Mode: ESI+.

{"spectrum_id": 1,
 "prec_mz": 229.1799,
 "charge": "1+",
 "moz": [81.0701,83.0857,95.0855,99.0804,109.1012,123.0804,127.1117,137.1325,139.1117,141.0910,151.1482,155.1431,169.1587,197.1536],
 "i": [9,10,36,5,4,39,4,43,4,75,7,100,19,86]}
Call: Ion C13H25O3+, likely [M+H]+ of C13H24O3; structure open. Estimated probability 0.99. It comes off at 574 s.
Peaks: 197.1536 = C12H21O2+ loss of CH4O; 169.1587 = C11H21O+ loss of C2H4O2; 155.1431 = C10H19O+ loss of C3H6O2; 151.1482 = C11H19+ loss of C2H6O3; 141.0910 = C8H13O2+ loss of C5H12O; 139.1117 = C9H15O+ loss of C4H10O2; 137.1325 = C10H17+ loss of C3H8O3; 127.1117 = C8H15O+ loss of C5H10O2; 123.0804 = C8H11O+ loss of C5H14O2; 109.1012 = C8H13+ loss of C5H12O3; 99.0804 = C6H11O+ loss of C7H14O2; 95.0855 = C7H11+ loss of C6H14O3; 83.0857 = C6H11+ loss of C7H14O3; 81.0701 = C6H9+ loss of C7H16O3

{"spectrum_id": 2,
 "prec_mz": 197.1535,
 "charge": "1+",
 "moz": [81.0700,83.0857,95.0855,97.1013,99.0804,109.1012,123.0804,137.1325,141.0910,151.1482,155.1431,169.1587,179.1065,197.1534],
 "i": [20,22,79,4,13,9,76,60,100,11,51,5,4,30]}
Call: The ion is C12H21O2+. Estimated probability 1.00. Possibly an in-source product of scan 1. It comes off at 575 s.
Peaks: 197.1534 = C12H21O2+ precursor; 169.1587 = C11H21O+ loss of CO; 155.1431 = C10H19O+ loss of C2H2O; 151.1482 = C11H19+ loss of CH2O2; 141.0910 = C8H13O2+ loss of C4H8; 137.1325 = C10H17+ loss of C2H4O2; 123.0804 = C8H11O+ loss of C4H10O; 109.1012 = C8H13+ loss of C4H8O2; 99.0804 = C6H11O+ loss of C6H10O; 95.0855 = C7H11+ loss of C5H10O2; 83.0857 = C6H11+ loss of C6H10O2; 81.0700 = C6H9+ loss of C6H12O2

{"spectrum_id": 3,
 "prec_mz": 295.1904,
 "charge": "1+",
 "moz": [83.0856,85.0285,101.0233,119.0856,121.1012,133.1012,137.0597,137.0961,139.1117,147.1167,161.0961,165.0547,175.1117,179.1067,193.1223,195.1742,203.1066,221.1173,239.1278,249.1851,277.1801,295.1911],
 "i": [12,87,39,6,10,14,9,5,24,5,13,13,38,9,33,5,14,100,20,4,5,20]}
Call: Ion C17H27O4+, likely [M+H]+ of C17H26O4; structure open. Estimated probability 0.86. It comes off at 576 s.
Peaks: 295.1911 = C17H27O4+ precursor; 277.1801 = C17H25O3+ loss of H2O; 249.1851 = C16H25O2+ loss of CH2O2; 239.1278 = C13H19O4+ loss of C4H8; 221.1173 = C13H17O3+ loss of C4H10O; 195.1742 = C13H23O+ loss of C4H4O3; 193.1223 = C12H17O2+ loss of C5H10O2; 179.1067 = C11H15O2+ loss of C6H12O2; 175.1117 = C12H15O+ loss of C5H12O3; 165.0547 = C9H9O3+ loss of C8H18O; 161.0961 = C11H13O+ loss of C6H14O3; 147.1167 = C11H15+ loss of C6H12O4; 139.1117 = C9H15O+ loss of C8H12O3; 137.0961 = C9H13O+ loss of C8H14O3; 137.0597 = C8H9O2+ loss of C9H18O2; 119.0856 = C9H11+ loss of C8H16O4; 101.0233 = C4H5O3+ loss of C13H22O; 85.0285 = C4H5O2+; 83.0856 = C6H11+

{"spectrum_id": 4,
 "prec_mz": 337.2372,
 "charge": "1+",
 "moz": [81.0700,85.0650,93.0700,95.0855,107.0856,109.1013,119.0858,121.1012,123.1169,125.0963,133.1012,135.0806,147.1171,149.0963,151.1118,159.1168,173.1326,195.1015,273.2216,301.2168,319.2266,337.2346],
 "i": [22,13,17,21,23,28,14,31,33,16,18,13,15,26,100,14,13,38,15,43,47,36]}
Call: The ion is C20H33O4+. Estimated probability 1.00. It comes off at 576 s.
Peaks: 337.2346 = C20H33O4+ precursor; 319.2266 = C20H31O3+ loss of H2O; 301.2168 = C20H29O2+ loss of 2 H2O; 273.2216 = C19H29O+ loss of CH2O2 + H2O; 195.1015 = C11H15O3+ loss of C9H18O; 173.1326 = C13H17+ loss of C7H16O4; 159.1168 = C12H15+ loss of C8H18O4; 151.1118 = C10H15O+ loss of C10H18O3; 149.0963 = C10H13O+ loss of C10H20O3; 147.1171 = C11H15+ loss of C9H18O4; 135.0806 = C9H11O+; 125.0963 = C8H13O+; 123.1169 = C9H15+; 119.0858 = C9H11+; 109.1013 = C8H13+; 107.0856 = C8H11+; 95.0855 = C7H11+; 93.0700 = C7H9+; 85.0650 = C5H9O+; 81.0700 = C6H9+

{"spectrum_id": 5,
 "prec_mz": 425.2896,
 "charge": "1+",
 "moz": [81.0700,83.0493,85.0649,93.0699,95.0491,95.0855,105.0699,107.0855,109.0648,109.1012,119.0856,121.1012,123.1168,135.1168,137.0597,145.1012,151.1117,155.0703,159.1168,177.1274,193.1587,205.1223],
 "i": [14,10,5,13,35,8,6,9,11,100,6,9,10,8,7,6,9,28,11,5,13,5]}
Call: The ion is C24H41O6+. Estimated probability 1.00. It comes off at 577 s.
Peaks: 205.1223 = C13H17O2+; 193.1587 = C13H21O+; 177.1274 = C12H17O+; 159.1168 = C12H15+; 155.0703 = C8H11O3+; 151.1117 = C10H15O+; 137.0597 = C8H9O2+; 135.1168 = C10H15+; 123.1168 = C9H15+; 119.0856 = C9H11+; 109.1012 = C8H13+; 109.0648 = C7H9O+; 107.0855 = C8H11+; 105.0699 = C8H9+; 95.0855 = C7H11+; 95.0491 = C6H7O+; 93.0699 = C7H9+; 85.0649 = C5H9O+; 83.0493 = C5H7O+; 81.0700 = C6H9+

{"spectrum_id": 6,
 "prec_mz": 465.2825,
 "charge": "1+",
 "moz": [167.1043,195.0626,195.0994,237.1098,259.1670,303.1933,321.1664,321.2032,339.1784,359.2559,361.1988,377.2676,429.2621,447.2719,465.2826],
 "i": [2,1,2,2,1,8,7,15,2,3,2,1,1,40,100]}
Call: Ion C24H42NaO7+, likely [M+Na]+ of C24H42O7; structure open. Estimated probability 0.98. It comes off at 578 s.
Peaks: 465.2826 = C24H42NaO7+ precursor; 447.2719 = C24H40NaO6+ loss of H2O; 361.1988 = C19H30NaO5+ loss of C5H12O2; 359.2559 = C21H36NaO3+ loss of C3H6O4; 339.1784 = C16H28NaO6+ loss of C8H14O; 321.2032 = C17H30NaO4+ loss of C7H12O3; 303.1933 = C17H28NaO3+ loss of C7H14O4; 237.1098 = C11H18NaO4+; 195.0994 = C9H16NaO3+; 167.1043 = C8H16NaO2+

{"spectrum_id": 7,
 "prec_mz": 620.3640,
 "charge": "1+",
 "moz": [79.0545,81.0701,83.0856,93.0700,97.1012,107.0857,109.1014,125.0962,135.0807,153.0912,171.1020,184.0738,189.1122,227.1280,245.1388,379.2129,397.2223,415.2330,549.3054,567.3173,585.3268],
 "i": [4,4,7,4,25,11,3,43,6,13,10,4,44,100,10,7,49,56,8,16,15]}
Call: Tentative composition C30H54NO12+. It comes off at 578 s.
Peaks: 585.3268 = C30H49O11+ loss of H2O + NH3; 567.3173 = C30H47O10+ loss of 2 H2O + NH3; 549.3054 = C30H45O9+ loss of H9NO3; 415.2330 = C21H35O8+; 397.2223 = C21H33O7+; 245.1388 = C12H21O5+; 227.1280 = C12H19O4+; 189.1122 = C9H17O4+; 171.1020 = C9H15O3+; 153.0912 = C9H13O2+; 135.0807 = C9H11O+; 125.0962 = C8H13O+; 107.0857 = C8H11+; 97.1012 = C7H13+; 93.0700 = C7H9+; 83.0856 = C6H11+; 79.0545 = C6H7+

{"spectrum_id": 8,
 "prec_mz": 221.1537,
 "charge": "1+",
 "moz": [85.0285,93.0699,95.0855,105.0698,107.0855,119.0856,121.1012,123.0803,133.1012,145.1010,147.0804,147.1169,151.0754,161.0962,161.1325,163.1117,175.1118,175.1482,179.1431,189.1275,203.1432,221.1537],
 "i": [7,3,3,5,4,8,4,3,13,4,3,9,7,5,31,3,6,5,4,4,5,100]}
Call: The ion is C14H21O2+. Estimated probability 1.00. It comes off at 578 s.
Peaks: 221.1537 = C14H21O2+ precursor; 203.1432 = C14H19O+ loss of H2O; 189.1275 = C13H17O+ loss of CH4O; 179.1431 = C12H19O+ loss of C2H2O; 175.1482 = C13H19+ loss of CH2O2; 175.1118 = C12H15O+ loss of C2H6O; 163.1117 = C11H15O+ loss of C3H6O; 161.1325 = C12H17+ loss of C2H4O2; 161.0962 = C11H13O+ loss of C3H8O; 151.0754 = C9H11O2+ loss of C5H10; 147.1169 = C11H15+ loss of C3H6O2; 147.0804 = C10H11O+ loss of C4H10O; 123.0803 = C8H11O+ loss of C6H10O; 119.0856 = C9H11+ loss of C5H10O2; 107.0855 = C8H11+ loss of C6H10O2; 105.0698 = C8H9+ loss of C6H12O2; 95.0855 = C7H11+ loss of C7H10O2; 93.0699 = C7H9+ loss of C7H12O2; 85.0285 = C4H5O2+ loss of C10H16

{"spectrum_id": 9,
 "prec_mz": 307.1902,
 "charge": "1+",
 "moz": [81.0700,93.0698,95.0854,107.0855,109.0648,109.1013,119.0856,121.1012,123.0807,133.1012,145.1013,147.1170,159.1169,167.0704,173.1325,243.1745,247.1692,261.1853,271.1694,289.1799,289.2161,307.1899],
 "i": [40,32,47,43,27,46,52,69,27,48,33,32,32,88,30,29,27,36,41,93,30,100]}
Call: Level 3: related to the [M+H-H2O]+ ion of artemisinin, CC1CCC2C(C)C(=O)OC3OC4(C)CCC1C32OO4, with +C3H6 (+42.0470 Da). Ion formula C18H27O4+. The link is tentative. It comes off at 578 s.
Peaks: 307.1899 = C18H27O4+ precursor; 289.1799 = C18H25O3+ loss of H2O; 271.1694 = C18H23O2+ loss of 2 H2O; 261.1853 = C17H25O2+ loss of CH2O2; 247.1692 = C16H23O2+ loss of C2H4O2; 243.1745 = C17H23O+ loss of CH2O2 + H2O; 173.1325 = C13H17+ loss of C5H10O4; 159.1169 = C12H15+ loss of C6H12O4; 147.1170 = C11H15+ loss of C7H12O4; 123.0807 = C8H11O+ loss of C10H16O3; 119.0856 = C9H11+ loss of C9H16O4; 109.1013 = C8H13+ loss of C10H14O4; 109.0648 = C7H9O+ loss of C11H18O3; 107.0855 = C8H11+; 95.0854 = C7H11+; 93.0698 = C7H9+; 81.0700 = C6H9+

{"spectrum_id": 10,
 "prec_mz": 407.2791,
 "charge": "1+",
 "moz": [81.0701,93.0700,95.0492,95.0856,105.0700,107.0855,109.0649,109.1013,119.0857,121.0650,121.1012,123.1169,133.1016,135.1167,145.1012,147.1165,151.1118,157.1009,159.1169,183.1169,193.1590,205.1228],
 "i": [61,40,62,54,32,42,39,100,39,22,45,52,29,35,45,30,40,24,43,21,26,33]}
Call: The ion is C24H39O5+. Estimated probability 1.00. It comes off at 579 s.
Peaks: 205.1228 = C13H17O2+; 193.1590 = C13H21O+; 183.1169 = C14H15+; 159.1169 = C12H15+; 157.1009 = C12H13+; 151.1118 = C10H15O+; 147.1165 = C11H15+; 135.1167 = C10H15+; 123.1169 = C9H15+; 121.0650 = C8H9O+; 119.0857 = C9H11+; 109.1013 = C8H13+; 109.0649 = C7H9O+; 107.0855 = C8H11+; 105.0700 = C8H9+; 95.0856 = C7H11+; 95.0492 = C6H7O+; 93.0700 = C7H9+; 81.0701 = C6H9+

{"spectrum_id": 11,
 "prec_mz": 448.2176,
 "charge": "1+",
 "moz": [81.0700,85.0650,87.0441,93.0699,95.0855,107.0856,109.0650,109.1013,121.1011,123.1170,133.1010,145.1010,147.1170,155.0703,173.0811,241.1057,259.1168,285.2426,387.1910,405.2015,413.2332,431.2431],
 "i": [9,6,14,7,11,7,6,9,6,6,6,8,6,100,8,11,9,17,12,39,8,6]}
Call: Ion C20H34NO10+, likely [M+NH4]+ of C20H30O10; structure open. Estimated probability 0.95. It comes off at 580 s.
Candidates for C20H30O10 [M+NH4]+, with the chance of each: CC1CC(=O)OC(C)CC(=O)OC(C)CC(=O)OC(C)CC(=O)OC(C)CC(=O)O1: 0.44; not listed: 0.56
Peaks: 285.2426 = C17H33O3+ loss of C3HNO7; 173.0811 = C8H13O4+; 155.0703 = C8H11O3+; 147.1170 = C11H15+; 123.1170 = C9H15+; 109.1013 = C8H13+; 109.0650 = C7H9O+; 107.0856 = C8H11+; 95.0855 = C7H11+; 93.0699 = C7H9+; 87.0441 = C4H7O2+; 85.0650 = C5H9O+; 81.0700 = C6H9+

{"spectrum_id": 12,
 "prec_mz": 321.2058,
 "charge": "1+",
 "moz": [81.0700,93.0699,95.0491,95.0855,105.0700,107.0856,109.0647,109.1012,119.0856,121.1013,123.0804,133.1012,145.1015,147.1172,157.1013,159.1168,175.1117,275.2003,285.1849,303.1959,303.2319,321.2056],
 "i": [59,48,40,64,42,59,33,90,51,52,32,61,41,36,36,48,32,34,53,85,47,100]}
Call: The ion is C19H29O4+. Estimated probability 1.00. May be an in-source fragment of scan 6. It comes off at 580 s.
Peaks: 321.2056 = C19H29O4+ precursor; 303.1959 = C19H27O3+ loss of H2O; 285.1849 = C19H25O2+ loss of 2 H2O; 275.2003 = C18H27O2+ loss of CH2O2; 175.1117 = C12H15O+ loss of C7H14O3; 159.1168 = C12H15+ loss of C7H14O4; 157.1013 = C12H13+ loss of C7H16O4; 147.1172 = C11H15+ loss of C8H14O4; 123.0804 = C8H11O+ loss of C11H18O3; 119.0856 = C9H11+; 109.1012 = C8H13+; 109.0647 = C7H9O+; 107.0856 = C8H11+; 105.0700 = C8H9+; 95.0855 = C7H11+; 95.0491 = C6H7O+; 93.0699 = C7H9+; 81.0700 = C6H9+

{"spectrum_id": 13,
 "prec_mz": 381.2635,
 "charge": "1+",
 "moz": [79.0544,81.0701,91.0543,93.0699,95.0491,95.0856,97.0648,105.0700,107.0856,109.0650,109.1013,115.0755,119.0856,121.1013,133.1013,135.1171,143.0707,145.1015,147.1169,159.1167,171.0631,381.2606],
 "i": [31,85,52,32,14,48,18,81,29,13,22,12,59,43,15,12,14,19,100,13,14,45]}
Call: Ion C22H37O5+, likely [M+H]+ of C22H36O5; structure open. Estimated probability 0.78. It comes off at 581 s.
Peaks: 381.2606 = C22H37O5+ precursor; 159.1167 = C12H15+; 147.1169 = C11H15+; 143.0707 = C7H11O3+; 135.1171 = C10H15+; 119.0856 = C9H11+; 115.0755 = C6H11O2+; 109.1013 = C8H13+; 109.0650 = C7H9O+; 107.0856 = C8H11+; 105.0700 = C8H9+; 97.0648 = C6H9O+; 95.0856 = C7H11+; 95.0491 = C6H7O+; 93.0699 = C7H9+; 91.0543 = C7H7+; 81.0701 = C6H9+; 79.0544 = C6H7+

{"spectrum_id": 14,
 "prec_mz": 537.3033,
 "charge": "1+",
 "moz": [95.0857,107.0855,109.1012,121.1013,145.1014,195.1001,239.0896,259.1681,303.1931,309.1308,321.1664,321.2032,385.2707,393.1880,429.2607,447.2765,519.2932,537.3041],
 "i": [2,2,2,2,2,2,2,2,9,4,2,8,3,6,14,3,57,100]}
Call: Ion C27H46NaO9+, likely [M+Na]+ of C27H46O9; structure open. Estimated probability 0.97. It comes off at 582 s.
Peaks: 537.3041 = C27H46NaO9+ precursor; 519.2932 = C27H44NaO8+ loss of H2O; 429.2607 = C24H38NaO5+ loss of C3H8O4; 393.1880 = C19H30NaO7+ loss of C8H16O2; 385.2707 = C23H38NaO3+ loss of C4H8O6; 321.2032 = C17H30NaO4+; 309.1308 = C14H22NaO6+; 303.1931 = C17H28NaO3+

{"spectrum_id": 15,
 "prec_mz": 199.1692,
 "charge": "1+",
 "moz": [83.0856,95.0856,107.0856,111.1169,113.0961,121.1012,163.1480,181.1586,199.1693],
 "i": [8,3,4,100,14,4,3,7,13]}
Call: The ion is C12H23O2+. Estimated probability 1.00. It comes off at 582 s.
Peaks: 199.1693 = C12H23O2+ precursor; 181.1586 = C12H21O+ loss of H2O; 113.0961 = C7H13O+ loss of C5H10O; 111.1169 = C8H15+ loss of C4H8O2; 83.0856 = C6H11+ loss of C6H12O2

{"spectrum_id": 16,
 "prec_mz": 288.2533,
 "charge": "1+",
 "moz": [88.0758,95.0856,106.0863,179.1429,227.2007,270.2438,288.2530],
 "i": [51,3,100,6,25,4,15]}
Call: [M+H]+, C16H33NO3, CCCCCCCCCCCC(=O)N(CCO)CCO, Lauryl diethanolamide [level 2] Chain isomers are possible. Class: Lipids and lipid-like molecules > Fatty Acyls. It comes off at 584 s.
Peaks: 288.2530 = C16H34NO3+ precursor; 270.2438 = C16H32NO2+ loss of H2O; 227.2007 = C14H27O2+ loss of C2H7NO; 106.0863 = C4H12NO2+ loss of C12H22O; 95.0856 = C7H11+ loss of C9H23NO3; 88.0758 = C4H10NO+

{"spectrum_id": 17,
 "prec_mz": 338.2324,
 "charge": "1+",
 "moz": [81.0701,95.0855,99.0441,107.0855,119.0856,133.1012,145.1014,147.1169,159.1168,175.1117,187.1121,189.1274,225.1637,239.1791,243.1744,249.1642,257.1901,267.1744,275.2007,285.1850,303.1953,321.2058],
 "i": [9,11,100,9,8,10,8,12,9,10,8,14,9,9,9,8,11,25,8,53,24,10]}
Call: Ion C19H32NO4+, likely [M+NH4]+ of C19H28O4; structure open. Estimated probability 1.00. It comes off at 584 s.
Peaks: 321.2058 = C19H29O4+ loss of NH3; 303.1953 = C19H27O3+ loss of H2O + NH3; 285.1850 = C19H25O2+ loss of 2 H2O + NH3; 275.2007 = C18H27O2+ loss of CH5NO2; 267.1744 = C19H23O+ loss of H9NO3; 257.1901 = C18H25O+ loss of CH7NO3; 249.1642 = C19H21+ loss of H11NO4; 243.1744 = C17H23O+ loss of C2H9NO3; 239.1791 = C18H23+ loss of CH9NO4; 225.1637 = C17H21+ loss of C2H11NO4; 189.1274 = C13H17O+ loss of C6H15NO3; 175.1117 = C12H15O+ loss of C7H17NO3; 159.1168 = C12H15+ loss of C7H17NO4; 147.1169 = C11H15+ loss of C8H17NO4; 119.0856 = C9H11+; 107.0855 = C8H11+; 99.0441 = C5H7O2+; 95.0855 = C7H11+; 81.0701 = C6H9+

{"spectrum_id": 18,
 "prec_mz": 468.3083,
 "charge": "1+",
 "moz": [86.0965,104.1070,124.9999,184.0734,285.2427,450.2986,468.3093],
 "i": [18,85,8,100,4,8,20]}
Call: Fragments are those of a lysophosphatidylcholine. Mass fits LPC 14:0, C22H46NO7P, as [M+H]+. It comes off at 584 s.
Peaks: 468.3093 = C22H47NO7P+ precursor; 450.2986 = C22H45NO6P+ loss of H2O; 184.0734 = C5H15NO4P+; 124.9999 = C2H6O4P+; 104.1070 = C5H14NO+; 86.0965 = C5H12N+

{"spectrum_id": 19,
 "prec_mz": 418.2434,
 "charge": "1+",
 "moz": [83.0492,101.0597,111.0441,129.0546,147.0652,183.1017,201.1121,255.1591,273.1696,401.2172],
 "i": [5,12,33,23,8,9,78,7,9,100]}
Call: The ion is C20H36NO8+. Class: Carboxylic acids and derivatives. Estimated probability 1.00. It comes off at 586 s.
Peaks: 401.2172 = C20H33O8+ loss of NH3; 273.1696 = C14H25O5+ loss of C6H11NO3; 255.1591 = C14H23O4+ loss of C6H13NO4; 201.1121 = C10H17O4+; 183.1017 = C10H15O3+; 147.0652 = C6H11O4+; 129.0546 = C6H9O3+; 111.0441 = C6H7O2+; 101.0597 = C5H9O2+; 83.0492 = C5H7O+

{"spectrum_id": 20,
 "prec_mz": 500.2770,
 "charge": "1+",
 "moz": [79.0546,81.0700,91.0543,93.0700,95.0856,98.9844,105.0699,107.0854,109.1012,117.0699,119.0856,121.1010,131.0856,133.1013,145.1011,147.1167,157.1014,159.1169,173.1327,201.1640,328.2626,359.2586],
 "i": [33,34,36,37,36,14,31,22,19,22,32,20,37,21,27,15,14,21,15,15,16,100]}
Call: lysophosphatidylethanolamine; LPE 20:5; C25H42NO7P; [M+H]+. It comes off at 586 s.
Peaks: 359.2586 = C23H35O3+ loss of C2H8NO4P; 201.1640 = C15H21+; 173.1327 = C13H17+; 159.1169 = C12H15+; 157.1014 = C12H13+; 147.1167 = C11H15+; 131.0856 = C10H11+; 119.0856 = C9H11+; 117.0699 = C9H9+; 109.1012 = C8H13+; 107.0854 = C8H11+; 105.0699 = C8H9+; 98.9844 = H4O4P+; 95.0856 = C7H11+; 93.0700 = C7H9+; 91.0543 = C7H7+; 81.0700 = C6H9+; 79.0546 = C6H7+

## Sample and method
Source given for the study: environmental samples
Acquired on: Q Exactive
Study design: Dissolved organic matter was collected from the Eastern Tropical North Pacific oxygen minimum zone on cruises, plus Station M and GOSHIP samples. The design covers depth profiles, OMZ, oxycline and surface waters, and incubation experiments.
Extract: solid phase extraction (PPL), methanol
Method: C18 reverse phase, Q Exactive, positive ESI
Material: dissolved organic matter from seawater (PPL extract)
Title: Lab ETNP 2017 and 2018
Accession: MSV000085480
